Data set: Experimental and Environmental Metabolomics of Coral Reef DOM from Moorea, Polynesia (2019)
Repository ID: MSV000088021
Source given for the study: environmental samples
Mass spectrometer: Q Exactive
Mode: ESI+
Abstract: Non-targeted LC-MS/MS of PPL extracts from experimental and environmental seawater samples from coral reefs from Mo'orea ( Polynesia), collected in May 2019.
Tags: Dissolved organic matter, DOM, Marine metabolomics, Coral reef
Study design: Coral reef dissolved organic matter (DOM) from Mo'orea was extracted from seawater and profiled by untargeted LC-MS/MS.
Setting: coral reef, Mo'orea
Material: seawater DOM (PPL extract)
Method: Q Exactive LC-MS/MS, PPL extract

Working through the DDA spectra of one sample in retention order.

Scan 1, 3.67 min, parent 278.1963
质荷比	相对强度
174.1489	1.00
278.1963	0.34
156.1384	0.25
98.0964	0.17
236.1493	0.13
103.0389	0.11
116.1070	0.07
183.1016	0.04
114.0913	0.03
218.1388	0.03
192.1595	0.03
The ion is C13H28NO5+. Likely class: Carboxylic acids and derivatives. Estimated probability 0.97.
Peak assignments: 98.0964 = C6H12N+ (loss of C7H16O5); 103.0389 = C4H7O3+ (loss of C9H21NO2); 116.1070 = C6H14NO+ (loss of C7H14O4); 156.1384 = C9H18NO+ (loss of C4H10O4); 174.1489 = C9H20NO2+ (loss of C4H8O3); 236.1493 = C10H22NO5+ (loss of C3H6); 278.1963 = precursor

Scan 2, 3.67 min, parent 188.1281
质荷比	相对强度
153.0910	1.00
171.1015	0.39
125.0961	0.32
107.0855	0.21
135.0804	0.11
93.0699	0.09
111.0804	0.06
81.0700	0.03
Likely formula C9H14O3 ([M+NH4]+, ion C9H18NO3+). Likely class: Lactones. Estimated probability 0.95.
Peak assignments: 93.0699 = C7H9+ (loss of C2H9NO3); 107.0855 = C8H11+ (loss of CH7NO3); 111.0804 = C7H11O+ (loss of C2H7NO2); 125.0961 = C8H13O+ (loss of CH5NO2); 171.1015 = C9H15O3+ (loss of NH3)
Possible structures for C9H14O3 [M+NH4]+ (probability): 5-(4-oxopentyl)oxolan-2-one, CC(=O)CCCC1CCC(=O)O1: 0.22; 6-(3-oxobutyl)oxan-2-one, CC(=O)CCC1CCCC(=O)O1: 0.04; something else: 0.74

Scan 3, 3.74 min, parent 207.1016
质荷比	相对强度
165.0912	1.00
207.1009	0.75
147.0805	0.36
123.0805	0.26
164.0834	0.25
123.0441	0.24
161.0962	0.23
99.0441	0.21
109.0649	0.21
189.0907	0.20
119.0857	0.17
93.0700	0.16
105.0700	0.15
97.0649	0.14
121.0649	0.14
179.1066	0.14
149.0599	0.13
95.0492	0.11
The ion is C12H15O3+. Estimated probability 1.00.
Peak assignments: 93.0700 = C7H9+ (loss of C5H6O3); 95.0492 = C6H7O+ (loss of C6H8O2); 97.0649 = C6H9O+ (loss of C6H6O2); 99.0441 = C5H7O2+ (loss of C7H8O); 105.0700 = C8H9+ (loss of C4H6O3); 109.0649 = C7H9O+ (loss of C5H6O2); 119.0857 = C9H11+ (loss of C3H4O3); 121.0649 = C8H9O+ (loss of C4H6O2); 123.0441 = C7H7O2+ (loss of C5H8O); 147.0805 = C10H11O+ (loss of C2H4O2); 149.0599 = C9H9O2+ (loss of C3H6O); 161.0962 = C11H13O+ (loss of CH2O2); 164.0834 = C10H12O2+•; 179.1066 = C11H15O2+ (loss of CO); 189.0907 = C12H13O2+ (loss of H2O); 207.1009 = precursor

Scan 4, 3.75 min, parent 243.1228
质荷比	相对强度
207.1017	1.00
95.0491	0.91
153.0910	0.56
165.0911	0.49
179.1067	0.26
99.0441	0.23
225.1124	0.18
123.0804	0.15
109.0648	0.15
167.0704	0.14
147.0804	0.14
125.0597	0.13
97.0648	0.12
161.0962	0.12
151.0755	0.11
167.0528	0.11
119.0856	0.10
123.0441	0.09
The ion is C12H19O5+. Estimated probability 0.99.
Peak assignments: 95.0491 = C6H7O+ (loss of C6H12O4); 97.0648 = C6H9O+ (loss of C6H10O4); 99.0441 = C5H7O2+ (loss of C7H12O3); 109.0648 = C7H9O+ (loss of C5H10O4); 119.0856 = C9H11+ (loss of C3H8O5); 123.0441 = C7H7O2+ (loss of C5H12O3); 147.0804 = C10H11O+ (loss of C2H8O4); 151.0755 = C9H11O2+ (loss of C3H8O3); 161.0962 = C11H13O+ (loss of CH6O4); 167.0704 = C9H11O3+ (loss of C3H8O2); 179.1067 = C11H15O2+ (loss of CH2O2 + H2O); 207.1017 = C12H15O3+ (loss of 2 H2O); 225.1124 = C12H17O4+ (loss of H2O)

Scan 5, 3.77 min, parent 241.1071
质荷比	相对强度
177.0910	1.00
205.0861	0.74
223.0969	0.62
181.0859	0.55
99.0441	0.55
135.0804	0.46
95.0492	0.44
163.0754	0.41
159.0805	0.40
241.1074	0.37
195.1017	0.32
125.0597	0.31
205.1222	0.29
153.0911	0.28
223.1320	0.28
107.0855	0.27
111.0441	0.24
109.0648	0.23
The ion is C12H17O5+. Estimated probability 1.00.
Peak assignments: 95.0492 = C6H7O+ (loss of C6H10O4); 99.0441 = C5H7O2+ (loss of C7H10O3); 107.0855 = C8H11+ (loss of C4H6O5); 109.0648 = C7H9O+ (loss of C5H8O4); 111.0441 = C6H7O2+ (loss of C6H10O3); 159.0805 = C11H11O+ (loss of CH6O4); 163.0754 = C10H11O2+ (loss of C2H6O3); 177.0910 = C11H13O2+ (loss of CH2O2 + H2O); 181.0859 = C10H13O3+ (loss of C2H4O2); 195.1017 = C11H15O3+ (loss of CH2O2); 205.0861 = C12H13O3+ (loss of 2 H2O); 223.0969 = C12H15O4+ (loss of H2O); 241.1074 = precursor

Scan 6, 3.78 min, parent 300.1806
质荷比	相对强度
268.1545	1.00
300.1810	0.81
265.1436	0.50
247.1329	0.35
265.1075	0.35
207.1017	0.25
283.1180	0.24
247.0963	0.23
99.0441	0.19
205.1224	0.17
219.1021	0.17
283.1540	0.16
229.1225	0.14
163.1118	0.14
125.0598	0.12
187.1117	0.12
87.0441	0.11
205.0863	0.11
The ion is C15H26NO5+. Estimated probability 1.00.
Peak assignments: 87.0441 = C4H7O2+; 99.0441 = C5H7O2+; 163.1118 = C11H15O+ (loss of C4H11NO4); 187.1117 = C13H15O+ (loss of C2H11NO4); 205.0863 = C12H13O3+ (loss of C3H13NO2); 205.1224 = C13H17O2+ (loss of C2H9NO3); 207.1017 = C12H15O3+ (loss of C3H11NO2); 219.1021 = C13H15O3+ (loss of C2H11NO2); 229.1225 = C15H17O2+ (loss of H9NO3); 247.1329 = C15H19O3+ (loss of 2 H2O + NH3); 265.1436 = C15H21O4+ (loss of H2O + NH3); 268.1545 = C14H22NO4+ (loss of CH4O); 283.1540 = C15H23O5+ (loss of NH3); 300.1810 = precursor

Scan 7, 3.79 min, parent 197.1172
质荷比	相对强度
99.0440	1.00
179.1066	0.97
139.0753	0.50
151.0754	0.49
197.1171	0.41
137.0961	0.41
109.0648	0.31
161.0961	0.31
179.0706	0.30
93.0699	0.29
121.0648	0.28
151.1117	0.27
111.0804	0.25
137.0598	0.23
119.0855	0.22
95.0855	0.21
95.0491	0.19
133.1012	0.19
The ion is C11H17O3+. Estimated probability 1.00.
Peak assignments: 93.0699 = C7H9+ (loss of C4H8O3); 95.0491 = C6H7O+ (loss of C5H10O2); 95.0855 = C7H11+ (loss of C4H6O3); 99.0440 = C5H7O2+ (loss of C6H10O); 109.0648 = C7H9O+ (loss of C4H8O2); 111.0804 = C7H11O+ (loss of C4H6O2); 119.0855 = C9H11+ (loss of C2H6O3); 121.0648 = C8H9O+ (loss of C3H8O2); 137.0598 = C8H9O2+ (loss of C3H8O); 137.0961 = C9H13O+ (loss of C2H4O2); 151.0754 = C9H11O2+ (loss of C2H6O); 151.1117 = C10H15O+ (loss of CH2O2); 161.0961 = C11H13O+ (loss of 2 H2O); 179.1066 = C11H15O2+ (loss of H2O); 197.1171 = precursor

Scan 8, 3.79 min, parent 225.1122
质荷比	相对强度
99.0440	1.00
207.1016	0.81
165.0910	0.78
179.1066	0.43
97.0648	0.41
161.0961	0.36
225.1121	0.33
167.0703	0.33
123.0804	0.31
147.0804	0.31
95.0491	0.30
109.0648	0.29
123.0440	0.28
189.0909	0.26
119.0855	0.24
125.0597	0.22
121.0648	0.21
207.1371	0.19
The ion is C12H17O4+. Estimated probability 1.00.
Peak assignments: 95.0491 = C6H7O+ (loss of C6H10O3); 97.0648 = C6H9O+ (loss of C6H8O3); 99.0440 = C5H7O2+ (loss of C7H10O2); 109.0648 = C7H9O+ (loss of C5H8O3); 119.0855 = C9H11+ (loss of C3H6O4); 121.0648 = C8H9O+ (loss of C4H8O3); 123.0440 = C7H7O2+ (loss of C5H10O2); 147.0804 = C10H11O+ (loss of C2H6O3); 161.0961 = C11H13O+ (loss of CH2O2 + H2O); 167.0703 = C9H11O3+ (loss of C3H6O); 179.1066 = C11H15O2+ (loss of CH2O2); 189.0909 = C12H13O2+ (loss of 2 H2O); 207.1016 = C12H15O3+ (loss of H2O); 225.1121 = precursor

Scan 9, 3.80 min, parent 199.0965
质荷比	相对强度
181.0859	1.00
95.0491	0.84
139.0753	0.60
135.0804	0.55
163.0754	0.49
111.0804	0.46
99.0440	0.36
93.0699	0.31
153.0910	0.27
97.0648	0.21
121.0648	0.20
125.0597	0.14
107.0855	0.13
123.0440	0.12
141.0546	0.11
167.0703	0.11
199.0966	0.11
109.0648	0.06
The ion is C10H15O4+. Estimated probability 1.00.
Peak assignments: 93.0699 = C7H9+ (loss of C3H6O4); 95.0491 = C6H7O+ (loss of C4H8O3); 97.0648 = C6H9O+ (loss of C4H6O3); 99.0440 = C5H7O2+ (loss of C5H8O2); 107.0855 = C8H11+ (loss of C2H4O4); 109.0648 = C7H9O+ (loss of C3H6O3); 111.0804 = C7H11O+ (loss of C3H4O3); 121.0648 = C8H9O+ (loss of C2H6O3); 123.0440 = C7H7O2+ (loss of C3H8O2); 141.0546 = C7H9O3+ (loss of C3H6O); 163.0754 = C10H11O2+ (loss of 2 H2O); 167.0703 = C9H11O3+ (loss of CH4O); 181.0859 = C10H13O3+ (loss of H2O); 199.0966 = precursor

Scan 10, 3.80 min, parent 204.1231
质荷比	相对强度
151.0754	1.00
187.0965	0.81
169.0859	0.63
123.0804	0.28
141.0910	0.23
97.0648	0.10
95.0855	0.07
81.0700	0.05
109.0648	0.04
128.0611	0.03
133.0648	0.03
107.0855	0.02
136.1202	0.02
The ion is C9H18NO4+. Estimated probability 1.00.
Peak assignments: 81.0700 = C6H9+ (loss of C3H9NO4); 95.0855 = C7H11+ (loss of C2H7NO4); 97.0648 = C6H9O+ (loss of C3H9NO3); 109.0648 = C7H9O+ (loss of C2H9NO3); 141.0910 = C8H13O2+ (loss of CH5NO2); 151.0754 = C9H11O2+ (loss of 2 H2O + NH3); 169.0859 = C9H13O3+ (loss of H2O + NH3); 187.0965 = C9H15O4+ (loss of NH3)

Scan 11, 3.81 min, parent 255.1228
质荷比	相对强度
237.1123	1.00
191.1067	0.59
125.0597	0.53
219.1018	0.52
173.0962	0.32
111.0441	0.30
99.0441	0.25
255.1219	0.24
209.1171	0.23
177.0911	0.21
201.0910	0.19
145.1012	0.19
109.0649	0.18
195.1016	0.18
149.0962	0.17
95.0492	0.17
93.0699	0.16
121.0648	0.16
The ion is C13H19O5+. Estimated probability 0.99.
Peak assignments: 93.0699 = C7H9+ (loss of C6H10O5); 95.0492 = C6H7O+ (loss of C7H12O4); 99.0441 = C5H7O2+ (loss of C8H12O3); 109.0649 = C7H9O+ (loss of C6H10O4); 111.0441 = C6H7O2+ (loss of C7H12O3); 121.0648 = C8H9O+ (loss of C5H10O4); 145.1012 = C11H13+ (loss of C2H6O5); 173.0962 = C12H13O+ (loss of CH6O4); 177.0911 = C11H13O2+ (loss of C2H6O3); 191.1067 = C12H15O2+ (loss of CH2O2 + H2O); 195.1016 = C11H15O3+ (loss of C2H4O2); 201.0910 = C13H13O2+ (loss of 3 H2O); 209.1171 = C12H17O3+ (loss of CH2O2); 219.1018 = C13H15O3+ (loss of 2 H2O); 237.1123 = C13H17O4+ (loss of H2O); 255.1219 = precursor

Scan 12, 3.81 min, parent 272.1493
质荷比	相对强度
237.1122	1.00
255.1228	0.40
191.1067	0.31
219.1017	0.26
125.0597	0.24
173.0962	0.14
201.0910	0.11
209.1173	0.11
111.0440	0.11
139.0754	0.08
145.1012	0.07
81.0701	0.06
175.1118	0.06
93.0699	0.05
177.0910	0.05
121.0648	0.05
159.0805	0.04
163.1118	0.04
Likely formula C13H18O5 ([M+NH4]+, ion C13H22NO5+). Estimated probability 0.94.
Peak assignments: 81.0701 = C6H9+ (loss of C7H13NO5); 93.0699 = C7H9+ (loss of C6H13NO5); 111.0440 = C6H7O2+ (loss of C7H15NO3); 121.0648 = C8H9O+ (loss of C5H13NO4); 145.1012 = C11H13+ (loss of C2H9NO5); 159.0805 = C11H11O+ (loss of C2H11NO4); 163.1118 = C11H15O+ (loss of C2H7NO4); 173.0962 = C12H13O+ (loss of CH9NO4); 175.1118 = C12H15O+ (loss of CH7NO4); 177.0910 = C11H13O2+ (loss of C2H9NO3); 191.1067 = C12H15O2+ (loss of CH7NO3); 201.0910 = C13H13O2+ (loss of H9NO3); 209.1173 = C12H17O3+ (loss of CH5NO2); 219.1017 = C13H15O3+ (loss of 2 H2O + NH3); 237.1122 = C13H17O4+ (loss of H2O + NH3); 255.1228 = C13H19O5+ (loss of NH3)

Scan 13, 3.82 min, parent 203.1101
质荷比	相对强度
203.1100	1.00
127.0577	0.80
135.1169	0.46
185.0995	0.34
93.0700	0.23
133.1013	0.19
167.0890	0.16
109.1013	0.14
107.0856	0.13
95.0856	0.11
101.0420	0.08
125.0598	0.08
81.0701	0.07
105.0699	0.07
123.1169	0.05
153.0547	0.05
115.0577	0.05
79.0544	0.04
The ion is C10H19O2S+. Estimated probability 0.98.
Peak assignments: 79.0544 = C6H7+ (loss of C4H12O2S); 81.0701 = C6H9+ (loss of C4H10O2S); 93.0700 = C7H9+ (loss of C3H10O2S); 95.0856 = C7H11+ (loss of C3H8O2S); 101.0420 = C5H9S+ (loss of C5H10O2); 105.0699 = C8H9+ (loss of C2H10O2S); 107.0856 = C8H11+ (loss of C2H8O2S); 109.1013 = C8H13+ (loss of C2H6O2S); 115.0577 = C6H11S+ (loss of C4H8O2); 123.1169 = C9H15+ (loss of CH4O2S); 127.0577 = C7H11S+ (loss of C3H8O2); 135.1169 = C10H15+ (loss of H4O2S); 167.0890 = C10H15S+ (loss of 2 H2O); 185.0995 = C10H17OS+ (loss of H2O); 203.1100 = precursor

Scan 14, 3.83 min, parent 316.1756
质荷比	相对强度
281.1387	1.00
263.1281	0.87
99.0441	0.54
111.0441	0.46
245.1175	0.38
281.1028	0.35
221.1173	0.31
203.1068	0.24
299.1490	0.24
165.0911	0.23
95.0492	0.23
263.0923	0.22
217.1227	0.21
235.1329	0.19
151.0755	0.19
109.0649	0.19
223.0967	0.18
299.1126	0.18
Likely formula C15H22O6 ([M+NH4]+, ion C15H26NO6+). Estimated probability 0.95.
Peak assignments: 95.0492 = C6H7O+; 99.0441 = C5H7O2+; 109.0649 = C7H9O+; 111.0441 = C6H7O2+; 151.0755 = C9H11O2+ (loss of C6H15NO4); 203.1068 = C13H15O2+ (loss of C2H11NO4); 217.1227 = C14H17O2+ (loss of CH9NO4); 221.1173 = C13H17O3+ (loss of C2H9NO3); 223.0967 = C12H15O4+ (loss of C3H11NO2); 235.1329 = C14H19O3+ (loss of CH7NO3); 245.1175 = C15H17O3+ (loss of H9NO3); 263.1281 = C15H19O4+ (loss of 2 H2O + NH3); 281.1387 = C15H21O5+ (loss of H2O + NH3); 299.1490 = C15H23O6+ (loss of NH3)

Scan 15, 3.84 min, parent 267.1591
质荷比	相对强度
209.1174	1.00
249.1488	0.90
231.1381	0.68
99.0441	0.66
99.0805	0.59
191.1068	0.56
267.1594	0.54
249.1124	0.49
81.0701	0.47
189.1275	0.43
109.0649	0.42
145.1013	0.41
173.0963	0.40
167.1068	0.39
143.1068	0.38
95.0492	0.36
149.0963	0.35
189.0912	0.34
The ion is C15H23O4+. Estimated probability 1.00.
Peak assignments: 81.0701 = C6H9+ (loss of C9H14O4); 95.0492 = C6H7O+ (loss of C9H16O3); 99.0441 = C5H7O2+ (loss of C10H16O2); 99.0805 = C6H11O+ (loss of C9H12O3); 109.0649 = C7H9O+ (loss of C8H14O3); 143.1068 = C8H15O2+ (loss of C7H8O2); 145.1013 = C11H13+ (loss of C4H10O4); 167.1068 = C10H15O2+ (loss of C5H8O2); 173.0963 = C12H13O+ (loss of C3H10O3); 189.0912 = C12H13O2+ (loss of C3H10O2); 189.1275 = C13H17O+ (loss of C2H6O3); 191.1068 = C12H15O2+ (loss of C3H8O2); 209.1174 = C12H17O3+ (loss of C3H6O); 231.1381 = C15H19O2+ (loss of 2 H2O); 249.1488 = C15H21O3+ (loss of H2O); 267.1594 = precursor

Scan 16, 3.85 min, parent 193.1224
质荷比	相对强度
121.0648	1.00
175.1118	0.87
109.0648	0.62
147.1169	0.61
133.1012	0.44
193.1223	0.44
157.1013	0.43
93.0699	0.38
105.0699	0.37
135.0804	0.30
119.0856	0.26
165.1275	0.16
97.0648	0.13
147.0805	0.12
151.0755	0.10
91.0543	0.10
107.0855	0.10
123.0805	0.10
The ion is C12H17O2+. Estimated probability 1.00.
Peak assignments: 91.0543 = C7H7+ (loss of C5H10O2); 93.0699 = C7H9+ (loss of C5H8O2); 97.0648 = C6H9O+ (loss of C6H8O); 105.0699 = C8H9+ (loss of C4H8O2); 107.0855 = C8H11+ (loss of C4H6O2); 109.0648 = C7H9O+ (loss of C5H8O); 119.0856 = C9H11+ (loss of C3H6O2); 121.0648 = C8H9O+ (loss of C4H8O); 147.0805 = C10H11O+ (loss of C2H6O); 147.1169 = C11H15+ (loss of CH2O2); 151.0755 = C9H11O2+ (loss of C3H6); 157.1013 = C12H13+ (loss of 2 H2O); 165.1275 = C11H17O+ (loss of CO); 175.1118 = C12H15O+ (loss of H2O); 193.1223 = precursor

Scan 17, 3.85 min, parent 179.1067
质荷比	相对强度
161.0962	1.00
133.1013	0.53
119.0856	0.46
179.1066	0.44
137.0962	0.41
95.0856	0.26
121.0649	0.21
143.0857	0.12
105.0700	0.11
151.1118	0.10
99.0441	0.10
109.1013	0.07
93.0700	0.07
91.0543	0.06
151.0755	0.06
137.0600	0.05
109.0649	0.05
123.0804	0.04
The ion is C11H15O2+. Estimated probability 1.00.
Peak assignments: 91.0543 = C7H7+ (loss of C4H8O2); 93.0700 = C7H9+ (loss of C4H6O2); 95.0856 = C7H11+ (loss of C4H4O2); 99.0441 = C5H7O2+ (loss of C6H8); 105.0700 = C8H9+ (loss of C3H6O2); 109.0649 = C7H9O+ (loss of C4H6O); 109.1013 = C8H13+ (loss of C3H2O2); 119.0856 = C9H11+ (loss of C2H4O2); 121.0649 = C8H9O+ (loss of C3H6O); 137.0600 = C8H9O2+ (loss of C3H6); 137.0962 = C9H13O+ (loss of C2H2O); 143.0857 = C11H11+ (loss of 2 H2O); 151.0755 = C9H11O2+ (loss of C2H4); 151.1118 = C10H15O+ (loss of CO); 161.0962 = C11H13O+ (loss of H2O); 179.1066 = precursor

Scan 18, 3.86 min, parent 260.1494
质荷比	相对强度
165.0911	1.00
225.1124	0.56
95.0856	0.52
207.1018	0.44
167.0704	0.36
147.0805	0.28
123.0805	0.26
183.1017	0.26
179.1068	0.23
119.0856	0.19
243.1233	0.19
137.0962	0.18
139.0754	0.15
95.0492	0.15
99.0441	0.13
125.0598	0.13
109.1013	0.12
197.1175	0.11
The ion is C12H22NO5+. Estimated probability 1.00.
Peak assignments: 95.0492 = C6H7O+ (loss of C6H15NO4); 95.0856 = C7H11+ (loss of C5H11NO5); 99.0441 = C5H7O2+ (loss of C7H15NO3); 109.1013 = C8H13+ (loss of C4H9NO5); 119.0856 = C9H11+ (loss of C3H11NO5); 137.0962 = C9H13O+ (loss of C3H9NO4); 147.0805 = C10H11O+ (loss of C2H11NO4); 167.0704 = C9H11O3+ (loss of C3H11NO2); 179.1068 = C11H15O2+ (loss of CH7NO3); 183.1017 = C10H15O3+ (loss of C2H7NO2); 197.1175 = C11H17O3+ (loss of CH5NO2); 207.1018 = C12H15O3+ (loss of 2 H2O + NH3); 225.1124 = C12H17O4+ (loss of H2O + NH3); 243.1233 = C12H19O5+ (loss of NH3)

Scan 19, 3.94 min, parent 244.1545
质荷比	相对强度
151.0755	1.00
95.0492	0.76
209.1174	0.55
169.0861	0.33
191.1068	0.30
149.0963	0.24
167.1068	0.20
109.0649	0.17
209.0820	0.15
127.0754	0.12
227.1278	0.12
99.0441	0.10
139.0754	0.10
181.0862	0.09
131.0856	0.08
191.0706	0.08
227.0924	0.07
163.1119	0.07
The ion is C12H22NO4+. Estimated probability 1.00.
Peak assignments: 95.0492 = C6H7O+ (loss of C6H15NO3); 99.0441 = C5H7O2+ (loss of C7H15NO2); 109.0649 = C7H9O+ (loss of C5H13NO3); 127.0754 = C7H11O2+ (loss of C5H11NO2); 131.0856 = C10H11+ (loss of C2H11NO4); 151.0755 = C9H11O2+ (loss of C3H11NO2); 163.1119 = C11H15O+ (loss of CH7NO3); 167.1068 = C10H15O2+ (loss of C2H7NO2); 169.0861 = C9H13O3+ (loss of C3H9NO); 181.0862 = C10H13O3+ (loss of C2H9NO); 191.1068 = C12H15O2+ (loss of 2 H2O + NH3); 209.1174 = C12H17O3+ (loss of H2O + NH3); 227.1278 = C12H19O4+ (loss of NH3)

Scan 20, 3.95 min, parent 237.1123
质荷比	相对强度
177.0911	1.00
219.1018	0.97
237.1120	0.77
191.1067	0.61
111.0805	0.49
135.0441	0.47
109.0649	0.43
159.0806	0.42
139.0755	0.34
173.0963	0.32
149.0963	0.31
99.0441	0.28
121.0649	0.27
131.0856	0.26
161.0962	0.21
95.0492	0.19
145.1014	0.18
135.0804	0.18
The ion is C13H17O4+. Estimated probability 1.00.
Peak assignments: 95.0492 = C6H7O+ (loss of C7H10O3); 99.0441 = C5H7O2+ (loss of C8H10O2); 109.0649 = C7H9O+ (loss of C6H8O3); 111.0805 = C7H11O+ (loss of C6H6O3); 121.0649 = C8H9O+ (loss of C5H8O3); 131.0856 = C10H11+ (loss of C3H6O4); 135.0441 = C8H7O2+ (loss of C5H10O2); 145.1014 = C11H13+ (loss of C2H4O4); 159.0806 = C11H11O+ (loss of C2H6O3); 161.0962 = C11H13O+ (loss of C2H4O3); 173.0963 = C12H13O+ (loss of CH2O2 + H2O); 177.0911 = C11H13O2+ (loss of C2H4O2); 191.1067 = C12H15O2+ (loss of CH2O2); 219.1018 = C13H15O3+ (loss of H2O); 237.1120 = precursor

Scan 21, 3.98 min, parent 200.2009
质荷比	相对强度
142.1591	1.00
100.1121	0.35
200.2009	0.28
Likely formula C12H25NO ([M+H]+, ion C12H26NO+). Estimated probability 0.99.
Peak assignments: 100.1121 = C6H14N+ (loss of C6H12O); 142.1591 = C9H20N+ (loss of C3H6O); 200.2009 = precursor
Possible structures for C12H25NO [M+H]+ (probability): 4-(dibutylamino)butan-2-one, CCCCN(CCCC)CCC(C)=O: 0.39; something else: 0.61

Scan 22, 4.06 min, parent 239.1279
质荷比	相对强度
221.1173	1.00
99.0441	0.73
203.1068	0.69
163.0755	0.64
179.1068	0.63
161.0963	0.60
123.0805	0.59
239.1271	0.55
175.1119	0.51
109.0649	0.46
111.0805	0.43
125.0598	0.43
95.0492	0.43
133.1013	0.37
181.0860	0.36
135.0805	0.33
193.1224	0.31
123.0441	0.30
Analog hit: artemisinin | CC1CCC2C(C)C(=O)OC3OC4(C)CCC1C32OO4 | [M+H-H2O]+ | delta -26.0157 | -C2H2. That gives C13H19O4+. Treat the relationship as a lead only.
Peak assignments: 95.0492 = C6H7O+ (loss of C7H12O3); 99.0441 = C5H7O2+ (loss of C8H12O2); 109.0649 = C7H9O+ (loss of C6H10O3); 161.0963 = C11H13O+ (loss of C2H6O3); 163.0755 = C10H11O2+ (loss of C3H8O2); 175.1119 = C12H15O+ (loss of CH2O2 + H2O); 179.1068 = C11H15O2+ (loss of C2H4O2); 181.0860 = C10H13O3+ (loss of C3H6O); 193.1224 = C12H17O2+ (loss of CH2O2); 203.1068 = C13H15O2+ (loss of 2 H2O); 221.1173 = C13H17O3+ (loss of H2O); 239.1271 = precursor

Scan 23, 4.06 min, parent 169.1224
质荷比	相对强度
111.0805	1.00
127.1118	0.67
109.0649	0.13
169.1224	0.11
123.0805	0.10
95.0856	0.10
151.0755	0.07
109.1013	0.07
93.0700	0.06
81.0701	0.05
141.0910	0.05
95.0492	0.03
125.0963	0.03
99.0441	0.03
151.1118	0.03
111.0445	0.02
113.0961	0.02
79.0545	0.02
The ion is C10H17O2+. Estimated probability 1.00.
Peak assignments: 81.0701 = C6H9+ (loss of C4H8O2); 93.0700 = C7H9+ (loss of C3H8O2); 95.0856 = C7H11+ (loss of C3H6O2); 109.0649 = C7H9O+ (loss of C3H8O); 109.1013 = C8H13+ (loss of C2H4O2); 111.0805 = C7H11O+ (loss of C3H6O); 127.1118 = C8H15O+ (loss of C2H2O); 141.0910 = C8H13O2+ (loss of C2H4); 169.1224 = precursor

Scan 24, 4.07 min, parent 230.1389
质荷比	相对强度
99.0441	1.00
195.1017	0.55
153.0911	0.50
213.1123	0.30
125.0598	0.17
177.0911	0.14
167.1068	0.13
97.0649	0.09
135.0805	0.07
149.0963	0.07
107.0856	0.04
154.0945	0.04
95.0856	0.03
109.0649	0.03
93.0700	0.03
The ion is C11H20NO4+. Likely class: Lactones. Estimated probability 1.00.
Peak assignments: 97.0649 = C6H9O+ (loss of C5H11NO3); 99.0441 = C5H7O2+ (loss of C6H13NO2); 107.0856 = C8H11+ (loss of C3H9NO4); 167.1068 = C10H15O2+ (loss of CH5NO2); 177.0911 = C11H13O2+ (loss of 2 H2O + NH3); 195.1017 = C11H15O3+ (loss of H2O + NH3); 213.1123 = C11H17O4+ (loss of NH3)

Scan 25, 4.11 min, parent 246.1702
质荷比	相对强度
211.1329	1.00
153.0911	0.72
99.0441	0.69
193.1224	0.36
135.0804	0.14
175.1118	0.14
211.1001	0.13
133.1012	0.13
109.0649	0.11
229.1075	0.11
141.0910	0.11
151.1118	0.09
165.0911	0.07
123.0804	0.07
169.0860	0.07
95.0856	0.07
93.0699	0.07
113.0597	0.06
The ion is C12H24NO4+. Estimated probability 1.00.
Peak assignments: 93.0699 = C7H9+ (loss of C5H15NO4); 95.0856 = C7H11+ (loss of C5H13NO4); 99.0441 = C5H7O2+ (loss of C7H17NO2); 109.0649 = C7H9O+ (loss of C5H15NO3); 113.0597 = C6H9O2+ (loss of C6H15NO2); 141.0910 = C8H13O2+ (loss of C4H11NO2); 151.1118 = C10H15O+ (loss of C2H9NO3); 169.0860 = C9H13O3+ (loss of C3H11NO); 175.1118 = C12H15O+ (loss of H9NO3); 193.1224 = C12H17O2+ (loss of 2 H2O + NH3); 211.1329 = C12H19O3+ (loss of H2O + NH3)

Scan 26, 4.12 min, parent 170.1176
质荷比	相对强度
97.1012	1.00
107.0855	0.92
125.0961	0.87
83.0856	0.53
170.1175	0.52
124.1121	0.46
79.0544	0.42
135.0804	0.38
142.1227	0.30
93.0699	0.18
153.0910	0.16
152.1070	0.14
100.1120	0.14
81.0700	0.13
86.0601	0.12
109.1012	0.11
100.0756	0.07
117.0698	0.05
The ion is C9H16NO2+. Estimated probability 1.00.
Peak assignments: 79.0544 = C6H7+ (loss of C3H9NO2); 81.0700 = C6H9+ (loss of C3H7NO2); 83.0856 = C6H11+ (loss of C3H5NO2); 86.0601 = C4H8NO+ (loss of C5H8O); 93.0699 = C7H9+ (loss of C2H7NO2); 97.1012 = C7H13+ (loss of C2H3NO2); 100.0756 = C5H10NO+ (loss of C4H6O); 100.1120 = C6H14N+ (loss of C3H2O2); 107.0855 = C8H11+ (loss of CH5NO2); 109.1012 = C8H13+ (loss of CH3NO2); 117.0698 = C9H9+ (loss of 2 H2O + NH3); 124.1121 = C8H14N+ (loss of CH2O2); 125.0961 = C8H13O+ (loss of CH3NO); 142.1227 = C8H16NO+ (loss of CO); 152.1070 = C9H14NO+ (loss of H2O); 170.1175 = precursor

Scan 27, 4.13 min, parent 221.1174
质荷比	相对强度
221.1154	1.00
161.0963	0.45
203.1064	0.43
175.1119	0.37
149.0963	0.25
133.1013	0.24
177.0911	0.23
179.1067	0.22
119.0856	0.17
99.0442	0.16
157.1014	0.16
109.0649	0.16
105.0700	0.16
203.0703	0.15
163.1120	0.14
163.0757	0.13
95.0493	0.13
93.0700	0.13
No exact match. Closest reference: artemisinin, CC1CCC2C(C)C(=O)OC3OC4(C)CCC1C32OO4 ([M+H-2H2O]+ 247.1329), shifted by -26.0157 (-C2H2). Ion formula C13H17O3+. The link is tentative.
Peak assignments: 93.0700 = C7H9+ (loss of C6H8O3); 95.0493 = C6H7O+ (loss of C7H10O2); 105.0700 = C8H9+ (loss of C5H8O3); 109.0649 = C7H9O+ (loss of C6H8O2); 119.0856 = C9H11+ (loss of C4H6O3); 157.1014 = C12H13+ (loss of CH2O2 + H2O); 161.0963 = C11H13O+ (loss of C2H4O2); 163.0757 = C10H11O2+ (loss of C3H6O); 175.1119 = C12H15O+ (loss of CH2O2); 177.0911 = C11H13O2+ (loss of C2H4O); 179.1067 = C11H15O2+ (loss of C2H2O); 203.1064 = C13H15O2+ (loss of H2O); 221.1154 = precursor

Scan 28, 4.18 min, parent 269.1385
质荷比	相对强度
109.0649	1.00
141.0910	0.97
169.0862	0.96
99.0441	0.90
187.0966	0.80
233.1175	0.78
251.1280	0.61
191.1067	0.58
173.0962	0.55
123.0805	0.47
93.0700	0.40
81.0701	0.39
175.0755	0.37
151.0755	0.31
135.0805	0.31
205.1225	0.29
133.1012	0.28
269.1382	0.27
The ion is C14H21O5+. Estimated probability 0.99.
Peak assignments: 81.0701 = C6H9+ (loss of C8H12O5); 93.0700 = C7H9+ (loss of C7H12O5); 99.0441 = C5H7O2+ (loss of C9H14O3); 109.0649 = C7H9O+ (loss of C7H12O4); 141.0910 = C8H13O2+ (loss of C6H8O3); 151.0755 = C9H11O2+ (loss of C5H10O3); 169.0862 = C9H13O3+ (loss of C5H8O2); 173.0962 = C12H13O+ (loss of C2H8O4); 175.0755 = C11H11O2+ (loss of C3H10O3); 187.0966 = C9H15O4+ (loss of C5H6O); 191.1067 = C12H15O2+ (loss of C2H6O3); 205.1225 = C13H17O2+ (loss of CH2O2 + H2O); 233.1175 = C14H17O3+ (loss of 2 H2O); 251.1280 = C14H19O4+ (loss of H2O); 269.1382 = precursor

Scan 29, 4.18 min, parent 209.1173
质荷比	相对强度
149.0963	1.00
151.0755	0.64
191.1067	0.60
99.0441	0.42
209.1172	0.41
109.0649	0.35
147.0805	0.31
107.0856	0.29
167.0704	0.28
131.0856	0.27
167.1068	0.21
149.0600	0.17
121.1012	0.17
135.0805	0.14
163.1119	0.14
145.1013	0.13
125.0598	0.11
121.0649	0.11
The ion is C12H17O3+. Estimated probability 1.00.
Peak assignments: 99.0441 = C5H7O2+ (loss of C7H10O); 107.0856 = C8H11+ (loss of C4H6O3); 109.0649 = C7H9O+ (loss of C5H8O2); 121.0649 = C8H9O+ (loss of C4H8O2); 131.0856 = C10H11+ (loss of C2H6O3); 145.1013 = C11H13+ (loss of CH2O2 + H2O); 147.0805 = C10H11O+ (loss of C2H6O2); 149.0600 = C9H9O2+ (loss of C3H8O); 151.0755 = C9H11O2+ (loss of C3H6O); 163.1119 = C11H15O+ (loss of CH2O2); 167.0704 = C9H11O3+ (loss of C3H6); 167.1068 = C10H15O2+ (loss of C2H2O); 191.1067 = C12H15O2+ (loss of H2O); 209.1172 = precursor
